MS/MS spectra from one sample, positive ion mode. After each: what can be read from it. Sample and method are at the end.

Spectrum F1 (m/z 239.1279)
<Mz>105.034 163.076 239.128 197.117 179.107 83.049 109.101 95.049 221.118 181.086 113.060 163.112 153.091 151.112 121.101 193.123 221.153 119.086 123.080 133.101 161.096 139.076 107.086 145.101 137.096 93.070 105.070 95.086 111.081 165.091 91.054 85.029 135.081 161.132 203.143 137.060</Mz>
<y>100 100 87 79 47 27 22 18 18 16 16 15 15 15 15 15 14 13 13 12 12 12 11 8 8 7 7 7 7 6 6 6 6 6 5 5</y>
<assignment>"C7H5O+" "C10H11O2+ (C3H8O2 lost)" "precursor" "C11H17O3+ (C2H2O lost)" "C11H15O2+ (C2H4O2 lost)" "C5H7O+" "C8H13+" "C6H7O+" "C13H17O3+ (H2O lost)" "C10H13O3+ (C3H6O lost)" "C6H9O2+" "C11H15O+ (C2H4O3 lost)" "C9H13O2+ (C4H6O2 lost)" "C10H15O+ (C3H4O3 lost)" "C9H13+" "C12H17O2+ (CH2O2 lost)" "" "C9H11+" "C8H11O+" "C10H13+" "C11H13O+ (C2H6O3 lost)" "C8H11O2+" "C8H11+" "C11H13+ (C2H6O4 lost)" "C9H13O+" "C7H9+" "C8H9+" "C7H11+" "C7H11O+" "C10H13O2+ (C3H6O2 lost)" "C7H7+" "C4H5O2+" "C9H11O+" "C12H17+ (CH2O4 lost)" "" "C8H9O2+"</assignment>
Identity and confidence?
Likely formula C13H18O4 ([M+H]+, ion C13H19O4+). Class: Benzene and substituted derivatives. Eluted at 7.7 min.

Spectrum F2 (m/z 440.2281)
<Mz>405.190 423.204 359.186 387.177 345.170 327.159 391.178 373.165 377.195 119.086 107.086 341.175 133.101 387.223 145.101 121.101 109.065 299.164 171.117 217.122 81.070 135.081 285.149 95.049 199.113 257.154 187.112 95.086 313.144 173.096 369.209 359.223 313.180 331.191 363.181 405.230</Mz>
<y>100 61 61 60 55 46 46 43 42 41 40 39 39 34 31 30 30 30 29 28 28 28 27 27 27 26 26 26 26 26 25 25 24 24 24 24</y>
<assignment>"C22H29O7+ (H2O + NH3 lost)" "" "C21H27O5+ (CH7NO3 lost)" "" "C20H25O5+ (C2H9NO3 lost)" "C20H23O4+" "" "C21H25O6+ (CH9NO2 lost)" "C21H29O6+ (CH5NO2 lost)" "C9H11+" "C8H11+" "C21H25O4+ (CH9NO4 lost)" "C10H13+" "" "C11H13+" "C9H13+" "C7H9O+" "C19H23O3+" "C13H15+" "C14H17O2+" "C6H9+" "C9H11O+" "" "C6H7O+" "C14H15O+" "C17H21O2+" "C13H15O+" "C7H11+" "C19H21O4+" "C12H13O+" "" "" "C20H25O3+" "C20H27O4+" "C20H27O6+ (C2H7NO2 lost)" ""</assignment>
Which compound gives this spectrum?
Likely formula C22H30O8 ([M+NH4]+, ion C22H34NO8+). Eluted at 7.8 min.

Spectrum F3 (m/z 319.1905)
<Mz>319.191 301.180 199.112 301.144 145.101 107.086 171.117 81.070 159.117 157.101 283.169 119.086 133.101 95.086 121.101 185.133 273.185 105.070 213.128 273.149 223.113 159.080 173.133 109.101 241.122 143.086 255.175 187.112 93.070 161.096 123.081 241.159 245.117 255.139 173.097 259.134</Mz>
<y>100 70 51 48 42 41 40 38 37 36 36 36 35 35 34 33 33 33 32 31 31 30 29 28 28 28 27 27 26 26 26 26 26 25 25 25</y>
<assignment>"precursor" "C19H25O3+ (H2O lost)" "C14H15O+" "" "C11H13+" "C8H11+" "C13H15+" "C6H9+" "C12H15+" "C12H13+" "C19H23O2+ (2 H2O lost)" "C9H11+" "C10H13+" "C7H11+" "C9H13+" "C14H17+" "C18H25O2+ (CH2O2 lost)" "C8H9+" "C15H17O+" "C17H21O3+ (C2H6O lost)" "C16H15O+ (C3H12O3 lost)" "C11H11O+" "C13H17+" "C8H13+" "C16H17O2+ (C3H10O2 lost)" "C11H11+" "C18H23O+ (CH2O2 + H2O lost)" "C13H15O+" "C7H9+" "C11H13O+" "C8H11O+" "C17H21O+ (C2H6O3 lost)" "C15H17O3+ (C4H10O lost)" "C17H19O2+ (C2H8O2 lost)" "C12H13O+" "C16H19O3+ (C3H8O lost)"</assignment>
Annotation?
Ion formula C19H27O4+; adduct and structure open. Eluted at 7.8 min.

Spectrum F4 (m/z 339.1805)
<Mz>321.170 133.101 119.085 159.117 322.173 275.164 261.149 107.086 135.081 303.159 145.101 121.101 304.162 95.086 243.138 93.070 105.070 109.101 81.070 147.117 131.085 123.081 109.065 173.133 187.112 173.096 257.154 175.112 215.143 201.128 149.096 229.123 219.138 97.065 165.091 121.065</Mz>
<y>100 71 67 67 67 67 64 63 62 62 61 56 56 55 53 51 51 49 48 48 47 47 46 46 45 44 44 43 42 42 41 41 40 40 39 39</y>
<assignment>"C18H25O5+ (H2O lost)" "C10H13+" "C9H11+" "C12H15+" "" "C17H23O3+ (CH2O2 + H2O lost)" "C16H21O3+ (C2H6O3 lost)" "C8H11+" "C9H11O+" "C18H23O4+ (2 H2O lost)" "C11H13+" "C9H13+" "" "C7H11+" "C16H19O2+ (C2H8O4 lost)" "C7H9+" "C8H9+" "C8H13+" "C6H9+" "C11H15+" "C10H11+" "C8H11O+" "C7H9O+" "C13H17+" "C13H15O+" "C12H13O+" "C17H21O2+ (CH6O4 lost)" "C12H15O+" "C15H19O+" "C14H17O+" "C10H13O+" "C15H17O2+" "C14H19O2+" "C6H9O+" "C10H13O2+" "C8H9O+"</assignment>
Annotation?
Ion formula C18H27O6+; adduct and structure open. Eluted at 7.8 min.

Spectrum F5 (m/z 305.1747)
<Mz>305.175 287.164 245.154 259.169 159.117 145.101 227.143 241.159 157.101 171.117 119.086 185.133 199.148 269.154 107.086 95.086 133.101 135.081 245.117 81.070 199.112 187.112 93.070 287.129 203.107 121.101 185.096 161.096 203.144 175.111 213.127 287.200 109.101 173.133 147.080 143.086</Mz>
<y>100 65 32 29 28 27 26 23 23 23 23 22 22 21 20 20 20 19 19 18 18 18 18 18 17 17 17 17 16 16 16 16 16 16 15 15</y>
<assignment>"precursor" "C18H23O3+ (H2O lost)" "C16H21O2+ (C2H4O2 lost)" "C17H23O2+ (CH2O2 lost)" "C12H15+" "C11H13+" "C16H19O+ (C2H6O3 lost)" "C17H21O+ (CH2O2 + H2O lost)" "C12H13+" "C13H15+" "C9H11+" "C14H17+" "" "C18H21O2+ (2 H2O lost)" "C8H11+" "C7H11+" "C10H13+" "C9H11O+" "C15H17O3+ (C3H8O lost)" "C6H9+" "C14H15O+" "C13H15O+" "C7H9+" "" "C13H15O2+" "C9H13+" "C13H13O+" "C11H13O+" "C14H19O+" "C12H15O+" "C15H17O+ (C3H8O3 lost)" "" "C8H13+" "" "C10H11O+" "C11H11+"</assignment>
Annotation?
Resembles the [M+H]+ spectrum of parthenolide (C=C1C(=O)OC2C1CCC(C)=CCCC1(C)OC21, m/z 249.1485); the precursor differs by +C3H4O. 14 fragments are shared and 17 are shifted. Ion C18H25O4+, neutral C18H24O4. The formula is firmer than the structure. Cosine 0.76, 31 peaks. Eluted at 7.9 min.

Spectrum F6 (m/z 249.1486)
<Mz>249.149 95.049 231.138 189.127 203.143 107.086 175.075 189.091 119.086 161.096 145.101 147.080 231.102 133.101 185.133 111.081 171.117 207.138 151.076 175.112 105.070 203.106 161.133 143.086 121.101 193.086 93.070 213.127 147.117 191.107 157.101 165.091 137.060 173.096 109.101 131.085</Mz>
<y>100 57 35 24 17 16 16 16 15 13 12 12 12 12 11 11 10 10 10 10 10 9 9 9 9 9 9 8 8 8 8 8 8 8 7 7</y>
<assignment>"precursor" "C6H7O+" "C15H19O2+ (H2O lost)" "C13H17O+ (C2H4O2 lost)" "C14H19O+ (CH2O2 lost)" "C8H11+" "C11H11O2+ (C4H10O lost)" "C12H13O2+ (C3H8O lost)" "C9H11+" "C11H13O+ (C4H8O2 lost)" "C11H13+" "C10H11O+" "" "C10H13+" "C14H17+ (CH2O2 + H2O lost)" "C7H11O+" "C13H15+ (C2H6O3 lost)" "C13H19O2+ (C2H2O lost)" "C9H11O2+ (C6H10O lost)" "C12H15O+ (C3H6O2 lost)" "C8H9+" "C13H15O2+ (C2H6O lost)" "C12H17+ (C3H4O3 lost)" "C11H11+" "C9H13+" "C11H13O3+ (C4H8 lost)" "C7H9+" "C15H17O+ (2 H2O lost)" "C11H15+" "C12H15O2+ (C3H6O lost)" "C12H13+ (C3H8O3 lost)" "C10H13O2+ (C5H8O lost)" "C8H9O2+" "C12H13O+ (C3H8O2 lost)" "C8H13+" "C10H11+"</assignment>
Best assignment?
Ion formula C15H21O3+; adduct and structure open. Class: Prenol lipids. Eluted at 7.9 min.

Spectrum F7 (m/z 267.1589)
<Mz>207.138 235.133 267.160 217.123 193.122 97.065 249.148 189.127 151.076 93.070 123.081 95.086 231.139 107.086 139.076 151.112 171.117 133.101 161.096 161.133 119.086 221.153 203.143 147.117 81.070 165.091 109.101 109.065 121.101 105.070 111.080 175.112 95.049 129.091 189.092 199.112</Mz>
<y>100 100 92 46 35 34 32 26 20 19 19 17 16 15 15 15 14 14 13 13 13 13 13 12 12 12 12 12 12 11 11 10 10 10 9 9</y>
<assignment>"C13H19O2+ (C2H4O2 lost)" "C14H19O3+ (CH4O lost)" "precursor" "C14H17O2+ (CH6O2 lost)" "C12H17O2+ (C3H6O2 lost)" "C6H9O+" "C15H21O3+ (H2O lost)" "C13H17O+ (C2H6O3 lost)" "C9H11O2+" "C7H9+" "C8H11O+" "C7H11+" "C15H19O2+ (2 H2O lost)" "C8H11+" "C8H11O2+" "C10H15O+" "" "C10H13+" "C11H13O+" "C12H17+" "C9H11+" "" "C14H19O+ (CH2O2 + H2O lost)" "C11H15+" "C6H9+" "C10H13O2+" "C8H13+" "C7H9O+" "C9H13+" "C8H9+" "C7H11O+" "C12H15O+ (C3H8O3 lost)" "C6H7O+" "" "" ""</assignment>
Best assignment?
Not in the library, but it fragments like Methyl jasmonate (CCC=CCC1C(=O)CCC1CC(=O)OC) offset by +42.0106 = +C2H2O. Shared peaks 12, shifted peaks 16. So [M+H]+ of C15H22O4. The formula is firmer than the structure. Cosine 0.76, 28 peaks. Eluted at 7.9 min.

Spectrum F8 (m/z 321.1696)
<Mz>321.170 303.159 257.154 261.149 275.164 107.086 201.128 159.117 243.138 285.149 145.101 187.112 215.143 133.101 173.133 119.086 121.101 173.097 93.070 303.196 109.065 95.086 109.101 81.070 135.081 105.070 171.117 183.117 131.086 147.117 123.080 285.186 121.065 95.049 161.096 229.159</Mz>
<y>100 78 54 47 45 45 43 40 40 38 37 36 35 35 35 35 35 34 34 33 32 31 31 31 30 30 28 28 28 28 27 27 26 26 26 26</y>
<assignment>"precursor" "C18H23O4+ (H2O lost)" "C17H21O2+ (CH2O2 + H2O lost)" "C16H21O3+ (C2H4O2 lost)" "C17H23O3+ (CH2O2 lost)" "C8H11+" "C14H17O+" "C12H15+" "C16H19O2+ (C2H6O3 lost)" "C18H21O3+ (2 H2O lost)" "C11H13+" "C13H15O+" "C15H19O+" "C10H13+" "C13H17+" "C9H11+" "C9H13+" "C12H13O+" "C7H9+" "" "C7H9O+" "C7H11+" "C8H13+" "C6H9+" "C9H11O+" "C8H9+" "" "C14H15+" "C10H11+" "C11H15+" "C8H11O+" "" "C8H9O+" "C6H7O+" "C11H13O+" "C16H21O+ (C2H4O4 lost)"</assignment>
What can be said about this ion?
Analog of Burrodin (C=C1C(=O)OC2CC(C)C3C(O)CC(=O)C3(C)CC12); mass difference +56.0262, +C3H4O. (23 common, 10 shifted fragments) Ion C18H25O5+, neutral C18H24O5. Treat the relationship as a lead only. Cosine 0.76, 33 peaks. Eluted at 7.9 min.

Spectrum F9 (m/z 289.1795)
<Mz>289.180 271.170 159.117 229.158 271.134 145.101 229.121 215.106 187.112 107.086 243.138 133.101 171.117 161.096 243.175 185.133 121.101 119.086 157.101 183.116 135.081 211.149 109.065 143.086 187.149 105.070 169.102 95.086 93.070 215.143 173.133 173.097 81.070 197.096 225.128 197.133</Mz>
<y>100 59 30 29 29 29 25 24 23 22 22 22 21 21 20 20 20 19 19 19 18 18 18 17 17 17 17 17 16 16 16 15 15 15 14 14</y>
<assignment>"precursor" "C18H23O2+ (H2O lost)" "C12H15+" "C16H21O+ (C2H4O2 lost)" "" "C11H13+" "" "C14H15O2+ (C4H10O lost)" "C13H15O+" "C8H11+" "C16H19O2+ (C2H6O lost)" "C10H13+" "C13H15+" "C11H13O+" "C17H23O+ (CH2O2 lost)" "C14H17+" "C9H13+" "C9H11+" "C12H13+" "C14H15+" "C9H11O+" "C16H19+ (C2H6O3 lost)" "C7H9O+" "C11H11+" "C14H19+" "C8H9+" "C13H13+" "C7H11+" "C7H9+" "C15H19O+ (C3H6O2 lost)" "C13H17+" "C12H13O+" "C6H9+" "" "C16H17O+ (C2H8O2 lost)" "C15H17+ (C3H8O3 lost)"</assignment>
What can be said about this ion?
Ion formula C18H25O3+; adduct and structure open. Eluted at 7.9 min.

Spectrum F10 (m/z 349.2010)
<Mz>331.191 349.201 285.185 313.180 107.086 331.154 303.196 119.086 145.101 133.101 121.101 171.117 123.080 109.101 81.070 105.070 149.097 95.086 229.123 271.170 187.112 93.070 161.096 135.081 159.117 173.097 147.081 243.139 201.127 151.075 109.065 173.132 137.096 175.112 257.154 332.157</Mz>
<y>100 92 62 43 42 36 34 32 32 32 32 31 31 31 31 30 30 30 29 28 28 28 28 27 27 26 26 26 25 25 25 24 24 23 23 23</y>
<assignment>"C20H27O4+ (H2O lost)" "precursor" "C19H25O2+ (CH2O2 + H2O lost)" "C20H25O3+ (2 H2O lost)" "C8H11+" "" "C19H27O3+ (CH2O2 lost)" "C9H11+" "C11H13+" "C10H13+" "C9H13+" "C13H15+" "C8H11O+" "C8H13+" "C6H9+" "C8H9+" "C10H13O+" "C7H11+" "C15H17O2+" "C18H23O2+ (C2H6O3 lost)" "C13H15O+" "C7H9+" "C11H13O+" "C9H11O+" "C12H15+" "C12H13O+" "C10H11O+" "C16H19O2+" "C14H17O+" "C9H11O2+" "C7H9O+" "C13H17+" "C9H13O+" "C12H15O+" "C17H21O2+ (C3H8O3 lost)" ""</assignment>
What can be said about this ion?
Likely formula C20H28O5 ([M+H]+, ion C20H29O5+). Eluted at 8.0 min.

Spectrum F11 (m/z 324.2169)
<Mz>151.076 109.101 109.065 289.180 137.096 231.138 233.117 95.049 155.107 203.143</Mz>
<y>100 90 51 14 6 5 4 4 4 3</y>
<assignment>"C9H11O2+" "C8H13+" "C7H9O+" "C18H25O3+ (H2O + NH3 lost)" "C9H13O+" "C15H19O2+ (C3H11NO2 lost)" "" "C6H7O+" "" ""</assignment>
What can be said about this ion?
Ion formula C18H30NO4+; adduct and structure open. Eluted at 8.0 min.

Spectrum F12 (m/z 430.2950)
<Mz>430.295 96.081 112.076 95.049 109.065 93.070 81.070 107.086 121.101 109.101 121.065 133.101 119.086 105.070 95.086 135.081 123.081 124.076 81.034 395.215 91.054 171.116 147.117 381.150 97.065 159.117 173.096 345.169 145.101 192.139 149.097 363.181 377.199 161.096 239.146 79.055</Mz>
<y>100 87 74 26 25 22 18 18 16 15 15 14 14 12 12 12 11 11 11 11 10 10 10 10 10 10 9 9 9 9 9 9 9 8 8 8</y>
<assignment>"precursor" "C6H10N+" "C6H10NO+" "C6H7O+" "C7H9O+" "C7H9+" "C6H9+" "C8H11+" "C9H13+" "C8H13+" "C8H9O+" "C10H13+" "C9H11+" "C8H9+" "C7H11+" "C9H11O+" "C8H11O+" "C7H10NO+" "C5H5O+" "" "C7H7+" "C13H15+" "C11H15+" "" "C6H9O+" "C12H15+" "C12H13O+" "" "C11H13+" "C12H18NO+" "C10H13O+" "" "" "C11H13O+" "" "C6H7+"</assignment>
Annotation?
Ion formula C26H40NO4+; adduct and structure open. Eluted at 8.0 min.

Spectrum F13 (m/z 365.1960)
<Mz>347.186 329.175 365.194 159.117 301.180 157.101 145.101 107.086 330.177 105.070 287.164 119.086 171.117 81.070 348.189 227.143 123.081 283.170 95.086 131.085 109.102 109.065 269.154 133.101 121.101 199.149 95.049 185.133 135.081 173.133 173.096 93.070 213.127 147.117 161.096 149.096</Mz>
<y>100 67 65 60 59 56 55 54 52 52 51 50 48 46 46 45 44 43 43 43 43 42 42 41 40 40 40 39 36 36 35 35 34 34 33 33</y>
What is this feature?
Unassigned. Eluted at 8.0 min.

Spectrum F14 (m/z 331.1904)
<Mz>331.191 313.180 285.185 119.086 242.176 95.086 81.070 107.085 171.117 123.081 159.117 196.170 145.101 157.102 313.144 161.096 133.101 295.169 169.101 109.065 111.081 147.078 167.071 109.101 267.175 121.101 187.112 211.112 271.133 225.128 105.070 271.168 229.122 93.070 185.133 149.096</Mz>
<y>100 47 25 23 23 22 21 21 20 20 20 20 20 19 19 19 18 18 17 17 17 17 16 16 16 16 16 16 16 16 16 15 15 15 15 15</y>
<assignment>"precursor" "C20H25O3+ (H2O lost)" "C19H25O2+ (CH2O2 lost)" "C9H11+" "" "C7H11+" "C6H9+" "C8H11+" "C13H15+" "C8H11O+" "C12H15+" "" "C11H13+" "C12H13+" "" "C11H13O+" "C10H13+" "C20H23O2+ (2 H2O lost)" "C13H13+" "C7H9O+" "C7H11O+" "" "C9H11O3+" "C8H13+" "C19H23O+ (CH2O2 + H2O lost)" "C9H13+" "C13H15O+" "C15H15O+" "C17H19O3+ (C3H8O lost)" "C16H17O+" "C8H9+" "" "C15H17O2+" "C7H9+" "C14H17+" "C10H13O+"</assignment>
Identity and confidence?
Ion formula C20H27O4+; adduct and structure open. Eluted at 8.1 min.

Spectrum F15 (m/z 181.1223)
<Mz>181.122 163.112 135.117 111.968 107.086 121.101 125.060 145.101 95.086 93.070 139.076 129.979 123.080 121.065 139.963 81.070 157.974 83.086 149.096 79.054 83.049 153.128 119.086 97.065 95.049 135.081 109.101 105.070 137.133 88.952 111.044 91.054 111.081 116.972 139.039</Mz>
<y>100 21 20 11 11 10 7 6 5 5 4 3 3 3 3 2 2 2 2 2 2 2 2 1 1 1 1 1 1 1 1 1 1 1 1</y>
<assignment>"precursor" "C11H15O+ (H2O lost)" "C10H15+ (CH2O2 lost)" "" "C8H11+ (C3H6O2 lost)" "C9H13+ (C2H4O2 lost)" "C7H9O2+ (C4H8 lost)" "C11H13+ (2 H2O lost)" "C7H11+ (C4H6O2 lost)" "C7H9+ (C4H8O2 lost)" "C8H11O2+ (C3H6 lost)" "" "C8H11O+ (C3H6O lost)" "C8H9O+ (C3H8O lost)" "" "C6H9+" "" "C6H11+ (C5H6O2 lost)" "C10H13O+ (CH4O lost)" "C6H7+" "C5H7O+ (C6H10O lost)" "C10H17O+ (CO lost)" "C9H11+ (C2H6O2 lost)" "C6H9O+ (C5H8O lost)" "C6H7O+ (C5H10O lost)" "C9H11O+ (C2H6O lost)" "C8H13+ (C3H4O2 lost)" "C8H9+ (C3H8O2 lost)" "C10H17+ (CO2 lost)" "" "" "" "" "" ""</assignment>
What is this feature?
Ion formula C11H17O2+; adduct and structure open. Eluted at 8.1 min.

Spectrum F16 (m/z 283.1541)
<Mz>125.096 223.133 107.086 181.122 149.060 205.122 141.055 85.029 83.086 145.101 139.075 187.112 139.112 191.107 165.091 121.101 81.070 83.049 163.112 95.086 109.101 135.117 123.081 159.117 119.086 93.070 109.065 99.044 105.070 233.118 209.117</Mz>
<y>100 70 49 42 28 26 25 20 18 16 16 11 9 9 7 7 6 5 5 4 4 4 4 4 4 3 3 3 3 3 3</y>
<assignment>"C8H13O+" "C13H19O3+ (C2H4O2 lost)" "C8H11+" "C11H17O2+" "C9H9O2+" "C13H17O2+ (C2H6O3 lost)" "C7H9O3+" "C4H5O2+" "C6H11+" "C11H13+" "C8H11O2+" "C13H15O+ (C2H8O4 lost)" "C9H15O+" "C12H15O2+ (C3H8O3 lost)" "C10H13O2+" "C9H13+" "C6H9+" "C5H7O+" "C11H15O+" "C7H11+" "C8H13+" "" "" "" "" "" "" "" "" "" ""</assignment>
Identity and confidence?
Ion formula C15H23O5+; adduct and structure open. Eluted at 8.1 min.

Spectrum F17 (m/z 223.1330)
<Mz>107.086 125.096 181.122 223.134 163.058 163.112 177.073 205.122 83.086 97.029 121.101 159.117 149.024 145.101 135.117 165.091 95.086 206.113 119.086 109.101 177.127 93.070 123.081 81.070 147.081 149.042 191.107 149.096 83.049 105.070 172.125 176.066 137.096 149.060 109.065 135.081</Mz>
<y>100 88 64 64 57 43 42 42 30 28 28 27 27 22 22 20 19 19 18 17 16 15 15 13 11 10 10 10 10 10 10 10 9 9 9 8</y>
<assignment>"C8H11+" "C8H13O+ (C5H6O2 lost)" "C11H17O2+ (C2H2O lost)" "precursor" "" "C11H15O+ (C2H4O2 lost)" "" "C13H17O2+ (H2O lost)" "C6H11+" "C5H5O2+" "C9H13+" "C12H15+ (CH2O2 + H2O lost)" "" "C11H13+ (C2H6O3 lost)" "C10H15+ (C3H4O3 lost)" "C10H13O2+ (C3H6O lost)" "C7H11+" "" "C9H11+" "C8H13+" "C12H17O+ (CH2O2 lost)" "C7H9+" "C8H11O+" "C6H9+" "C10H11O+ (C3H8O2 lost)" "" "C12H15O2+ (CH4O lost)" "C10H13O+ (C3H6O2 lost)" "C5H7O+" "C8H9+" "" "" "C9H13O+ (C4H6O2 lost)" "C9H9O2+ (C4H10O lost)" "C7H9O+" "C9H11O+ (C4H8O2 lost)"</assignment>
Which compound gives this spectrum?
Ion formula C13H19O3+; adduct and structure open. Eluted at 8.1 min.

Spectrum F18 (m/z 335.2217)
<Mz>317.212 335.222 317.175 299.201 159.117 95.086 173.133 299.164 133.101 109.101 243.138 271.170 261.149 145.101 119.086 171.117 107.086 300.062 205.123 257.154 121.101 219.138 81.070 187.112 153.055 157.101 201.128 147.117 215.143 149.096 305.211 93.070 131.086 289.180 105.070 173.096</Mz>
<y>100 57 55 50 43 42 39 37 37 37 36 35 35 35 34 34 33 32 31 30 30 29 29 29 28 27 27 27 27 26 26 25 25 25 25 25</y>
<assignment>"C20H29O3+ (H2O lost)" "precursor" "" "C20H27O2+ (2 H2O lost)" "C12H15+" "C7H11+" "C13H17+" "" "C10H13+" "C8H13+" "" "C18H23O2+ (C2H8O2 lost)" "C16H21O3+ (C4H10O lost)" "C11H13+" "C9H11+" "C13H15+" "C8H11+" "" "C13H17O2+" "C17H21O2+ (C3H10O2 lost)" "C9H13+" "C14H19O2+" "C6H9+" "C13H15O+" "C8H9O3+" "C12H13+" "C14H17O+" "C11H15+" "C15H19O+" "C10H13O+" "C19H29O3+ (CH2O lost)" "C7H9+" "C10H11+" "C18H25O3+ (C2H6O lost)" "C8H9+" "C12H13O+"</assignment>
Best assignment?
Ion formula C20H31O4+; adduct and structure open. Eluted at 8.1 min.

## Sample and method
Source given for the study: environmental samples
Mass spectrometer: Q Exactive
Study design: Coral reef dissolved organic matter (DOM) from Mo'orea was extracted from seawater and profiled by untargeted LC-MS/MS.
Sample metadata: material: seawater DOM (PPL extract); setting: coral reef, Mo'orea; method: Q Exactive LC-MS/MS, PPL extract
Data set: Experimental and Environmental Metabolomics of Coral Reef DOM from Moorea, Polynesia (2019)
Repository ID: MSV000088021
